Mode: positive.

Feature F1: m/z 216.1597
86.0602:1 86.0966:79[C5H12N+ loss of C6H10O3] 128.1071:73[C7H14NO+ loss of C4H8O2] 170.1177:100[C9H16NO2+ loss of C2H6O] 174.1490:12[C9H20NO2+ loss of C2H2O] 216.1595:3[precursor]
Annotation: Ethyl 3-(N-butylacetamido)propionate, CCCCN(CCC(=O)OCC)C(C)=O; C11H21NO3, [M+H]+. No standard was run. Likely class: Carboxylic acids and derivatives. Retention 6.9 min.
Chance of each structure for C11H21NO3 [M+H]+: Ethyl 3-(N-butylacetamido)propionate, CCCCN(CCC(=O)OCC)C(C)=O 0.96; none of these 0.04

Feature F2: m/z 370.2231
187.1120:8[C13H15O+ loss of C6H17NO5] 205.1226:11[C13H17O2+ loss of C6H15NO4] 215.1073:8 233.1176:15 251.1282:10[C14H19O4+ loss of C5H13NO2] 321.1331:9 335.1493:10 335.1854:100[C19H27O5+ loss of H2O + NH3] 353.1587:9 353.1965:14[C19H29O6+ loss of NH3]
Annotation: C19H32NO6+; most likely C19H28O6 as [M+NH4]+. No structure assigned. Retention 7.4 min.

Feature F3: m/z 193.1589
79.0545:100[C6H7+ loss of C7H14O] 91.0544:10[C7H7+ loss of C6H14O] 95.0857:11[C7H11+ loss of C6H10O] 99.0806:15[C6H11O+ loss of C7H10] 105.0700:15[C8H9+ loss of C5H12O] 109.1014:9[C8H13+ loss of C5H8O] 119.0857:21[C9H11+ loss of C4H10O] 133.1014:15[C10H13+ loss of C3H8O] 175.1485:30[C13H19+ loss of H2O] 193.1590:75[precursor]
Annotation: The ion is C13H21O+. Retention 7.2 min.

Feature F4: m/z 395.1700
211.1125:23[C15H15O+ loss of C5H12O7] 215.1076:23[C14H15O2+ loss of C6H12O6] 243.1017:20[C15H15O3+ loss of C5H12O5] 257.1178:23[C16H17O3+ loss of C4H10O5] 271.1336:26[C17H19O3+ loss of C3H8O5] 299.1281:21[C18H19O4+ loss of C2H8O4] 317.1390:33[C18H21O5+ loss of C2H6O3] 335.1498:21[C18H23O6+ loss of C2H4O2] 363.1443:29[C19H23O7+ loss of CH4O] 395.1685:100[precursor]
Annotation: C20H27O8+; most likely C20H26O8 as [M+H]+. No structure assigned. Retention 7.4 min.

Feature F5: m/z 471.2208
111.0442:9[C6H7O2+] 129.0547:4[C6H9O3+] 169.0864:3[C9H13O3+] 187.0968:4[C9H15O4+] 227.0894:29[C9H16NaO5+] 245.1386:9[C12H21O5+] 267.1203:15[C12H20NaO5+] 307.2383:4 413.1790:4[C18H30NaO9+ loss of C3H6O] 471.2218:100[precursor]
Annotation: C21H36NaO10+; most likely C21H36O10 as [M+Na]+. No structure assigned. Retention 7.4 min.

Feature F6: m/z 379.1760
157.1013:23[C12H13+] 171.1170:23[C13H15+] 241.1226:25[C16H17O2+ loss of C4H10O5] 255.1383:23[C17H19O2+ loss of C3H8O5] 283.1331:23[C18H19O3+ loss of C2H8O4] 287.1285:24[C17H19O4+ loss of C3H8O3] 301.1437:40[C18H21O4+ loss of C2H6O3] 347.1503:27[C19H23O6+ loss of CH4O] 361.1649:31[C20H25O6+ loss of H2O] 379.1747:100[precursor]
Annotation: The ion is C20H27O7+. Retention 7.4 min.

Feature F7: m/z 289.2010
81.0700:28[C6H9+] 95.0855:14[C7H11+ loss of C8H18O5] 99.0804:17[C6H11O+ loss of C9H18O4] 111.0440:17[C6H7O2+ loss of C9H22O3] 113.0960:14[C7H13O+ loss of C8H16O4] 141.0909:18[C8H13O2+ loss of C7H16O3] 177.1274:27[C12H17O+ loss of C3H12O4] 193.1586:57[C13H21O+ loss of C2H8O4] 221.1537:100[C14H21O2+ loss of CH8O3] 239.1641:14[C14H23O3+ loss of CH6O2]
Annotation: C15H29O5+; most likely C15H28O5 as [M+H]+. No structure assigned. Retention 7.0 min.

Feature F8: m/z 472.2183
299.1279:57 317.1389:53 327.1230:55[C19H19O5+ loss of C3H15NO5] 331.1538:51[C19H23O5+ loss of C3H11NO5] 345.1337:74[C19H21O6+ loss of C3H13NO4] 359.1493:63[C20H23O6+ loss of C2H11NO4] 377.1596:79[C20H25O7+ loss of C2H9NO3] 405.1525:93 423.1654:100[C21H27O9+ loss of CH7NO] 437.1806:88[C22H29O9+ loss of H2O + NH3]
Annotation: C22H34NO10+; most likely C22H30O10 as [M+NH4]+. No structure assigned. Retention 7.1 min.

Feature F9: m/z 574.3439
89.0599:5[C4H9O2+] 101.0598:5[C5H9O2+] 115.0755:58[C6H11O2+] 117.0547:100[C5H9O3+] 127.0755:10[C7H11O2+] 133.0861:3 141.0912:4[C8H13O2+] 161.0811:12[C7H13O4+] 447.3457:3 574.3398:4[precursor]
Annotation: C25H52NO13+; most likely C25H48O13 as [M+NH4]+. No structure assigned. Likely class: Carboxylic acids and derivatives. Retention 6.9 min.
Chance of each structure: C=COCCOCCOCCOCCOCCOCCOCCOCCOCCOCCOCC(=O)OC as [M+NH4]+ 0.42; CCCC(=O)OCCOCCOCCOCCOCCOCCOCCOCCOCCOCC(=O)OC as [M+NH4]+ 0.08; C=COCCOCCOCCOCCOCCOCCOCCOCCOCCOCCOCCC(=O)O as [M+NH4]+ 0.08; COC(=O)COCCOCCOCCOCCOCCOCCOCCOCCOCC(=O)OC(C)(C)C as [M+NH4]+ 0.04; COC(=O)COCCOCCOCCOCCOCCOCCOCCOCCOCCOCCOCCN as [M+H]+ 0.04; none of these 0.34

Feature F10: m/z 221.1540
88.0217:35 95.0857:10[C7H11+ loss of C7H10O2] 99.0806:15[C6H11O+ loss of C8H10O] 119.0858:12[C9H11+ loss of C5H10O2] 123.0806:15[C8H11O+ loss of C6H10O] 161.0964:12[C11H13O+ loss of C3H8O] 161.1326:10[C12H17+ loss of C2H4O2] 177.1277:78[C12H17O+ loss of C2H4O] 193.1590:100[C13H21O+ loss of CO] 221.1539:67[precursor]
Annotation: The ion is C14H21O2+. Retention 7.0 min.

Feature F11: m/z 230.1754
93.0700:5[C7H9+ loss of C5H15NO3] 97.0650:5[C6H9O+ loss of C6H15NO2] 107.0857:7[C8H11+ loss of C4H13NO3] 135.1169:30[C10H15+ loss of C2H9NO3] 152.1436:17[C10H18N+ loss of C2H6O3] 153.1276:21[C10H17O+ loss of C2H7NO2] 163.1120:6[C11H15O+ loss of CH9NO2] 170.1542:6[C10H20NO+ loss of C2H4O2] 180.1384:5[C11H18NO+ loss of CH6O2] 198.1491:100[C11H20NO2+ loss of CH4O]
Annotation: C12H24NO3+; most likely C12H23NO3 as [M+H]+. No structure assigned. Likely class: Fatty Acyls. Retention 7.4 min.

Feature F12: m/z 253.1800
101.0599:12[C5H9O2+ loss of C10H16O] 113.0963:11[C7H13O+ loss of C8H12O2] 119.0858:13[C9H11+ loss of C6H14O3] 125.0600:11[C7H9O2+ loss of C8H16O] 129.0548:13[C6H9O3+ loss of C9H16] 177.1277:18[C12H17O+ loss of C3H8O2] 179.1433:34[C12H19O+ loss of C3H6O2] 193.1590:27[C13H21O+ loss of C2H4O2] 221.1541:100[C14H21O2+ loss of CH4O] 253.1788:32[precursor]
Annotation: C15H25O3+; most likely C15H24O3 as [M+H]+. No structure assigned. Likely class: Fatty Acyls. Retention 7.2 min.

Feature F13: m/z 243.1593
87.0443:9[C4H7O2+ loss of C9H16O2] 101.0235:10[C4H5O3+ loss of C9H18O] 105.0700:6[C8H9+ loss of C5H14O4] 109.0650:6[C7H9O+ loss of C6H14O3] 111.1171:4[C8H15+ loss of C5H8O4] 115.0392:100[C5H7O3+ loss of C8H16O] 133.0499:8[C5H9O4+ loss of C8H14] 151.0757:10 175.0159:5 211.0968:5
Annotation: C13H23O4+; most likely C13H22O4 as [M+H]+. No structure assigned. Retention 7.4 min.

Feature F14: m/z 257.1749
79.0545:23[C6H7+ loss of C8H18O4] 95.0857:16[C7H11+ loss of C7H14O4] 97.0649:22[C6H9O+ loss of C8H16O3] 99.0806:19[C6H11O+ loss of C8H14O3] 113.0599:17[C6H9O2+ loss of C8H16O2] 155.1069:18[C9H15O2+ loss of C5H10O2] 175.1484:20[C13H19+ loss of CH6O4] 193.1590:100[C13H21O+ loss of CH2O2 + H2O] 221.1541:65[C14H21O2+ loss of 2 H2O] 239.1645:27[C14H23O3+ loss of H2O]
Annotation: The ion is C14H25O4+. Retention 7.2 min.

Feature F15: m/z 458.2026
89.0598:70[C4H9O2+] 99.0441:82[C5H7O2+] 331.1177:74[C18H19O6+ loss of C3H13NO4] 331.1541:66[C19H23O5+ loss of C2H9NO5] 345.1331:94[C19H21O6+ loss of C2H11NO4] 363.1440:100[C19H23O7+ loss of C2H9NO3] 377.1616:67 391.1347:97 409.1429:90 423.1584:94
Annotation: The ion is C21H32NO10+. Retention 6.9 min.

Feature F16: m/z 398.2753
83.0857:35[C6H11+] 89.0599:84[C4H9O2+] 111.0806:36[C7H11O+] 129.0911:13[C7H13O2+] 133.0861:100[C6H13O3+] 143.1068:59[C8H15O2+] 155.1068:27[C9H15O2+] 177.1124:12[C8H17O4+] 221.1386:10[C10H21O5+ loss of C8H19NO3] 349.2225:26[C17H33O7+ loss of CH7NO]
Annotation: C18H40NO8+; most likely C18H36O8 as [M+NH4]+. No structure assigned. Retention 6.9 min.

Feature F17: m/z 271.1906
81.0702:11[C6H9+ loss of C9H18O4] 85.1014:24[C6H13+ loss of C9H14O4] 95.0857:16[C7H11+ loss of C8H16O4] 97.0649:16[C6H9O+ loss of C9H18O3] 101.0599:11[C5H9O2+ loss of C10H18O2] 113.0962:32[C7H13O+ loss of C8H14O3] 129.0547:27[C6H9O3+ loss of C9H18O] 193.1590:76[C13H21O+ loss of C2H6O3] 221.1541:100[C14H21O2+ loss of CH6O2] 239.1645:17[C14H23O3+ loss of CH4O]
Annotation: C15H27O4+; most likely C15H26O4 as [M+H]+. No structure assigned. Retention 7.1 min.

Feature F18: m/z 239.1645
95.0856:21[C7H11+ loss of C7H12O3] 119.0857:27[C9H11+ loss of C5H12O3] 123.0806:20[C8H11O+ loss of C6H12O2] 137.0963:19[C9H13O+ loss of C5H10O2] 177.1277:34[C12H17O+ loss of C2H6O2] 179.1069:23[C11H15O2+ loss of C3H8O] 193.1590:100[C13H21O+ loss of CH2O2] 207.1019:28 221.1540:96[C14H21O2+ loss of H2O] 239.1642:77[precursor]
Annotation: The ion is C14H23O3+. Retention 7.0 min.

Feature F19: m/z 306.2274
95.0857:9[C7H11+] 99.0806:9[C6H11O+] 113.0962:12[C7H13O+ loss of C8H19NO4] 129.0548:13[C6H9O3+ loss of C9H23NO2] 155.1069:12[C9H15O2+ loss of C6H17NO3] 175.1484:10[C13H19+ loss of C2H13NO5] 193.1590:55[C13H21O+ loss of C2H11NO4] 221.1541:100[C14H21O2+ loss of CH11NO3] 239.1646:59[C14H23O3+ loss of CH9NO2] 253.1801:13[C15H25O3+ loss of 2 H2O + NH3]
Annotation: C15H32NO5+; most likely C15H28O5 as [M+NH4]+. No structure assigned. Retention 7.2 min.

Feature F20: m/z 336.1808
199.1123:10[C14H15O+ loss of C4H11NO4] 213.1279:11[C15H17O+ loss of C3H9NO4] 241.1228:29[C16H17O2+ loss of C2H9NO3] 255.1385:37[C17H19O2+ loss of CH7NO3] 259.0964:10[C15H15O4+ loss of C3H11NO] 259.1333:17[C16H19O3+ loss of C2H7NO2] 283.1332:16[C18H19O3+ loss of 2 H2O + NH3] 301.1437:100[C18H21O4+ loss of H2O + NH3] 319.1546:84[C18H23O5+ loss of NH3] 336.1826:10[precursor]
Annotation: The ion is C18H26NO5+. Retention 7.0 min.

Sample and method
Source given for the study: environmental samples
Instrument: Q Exactive
Study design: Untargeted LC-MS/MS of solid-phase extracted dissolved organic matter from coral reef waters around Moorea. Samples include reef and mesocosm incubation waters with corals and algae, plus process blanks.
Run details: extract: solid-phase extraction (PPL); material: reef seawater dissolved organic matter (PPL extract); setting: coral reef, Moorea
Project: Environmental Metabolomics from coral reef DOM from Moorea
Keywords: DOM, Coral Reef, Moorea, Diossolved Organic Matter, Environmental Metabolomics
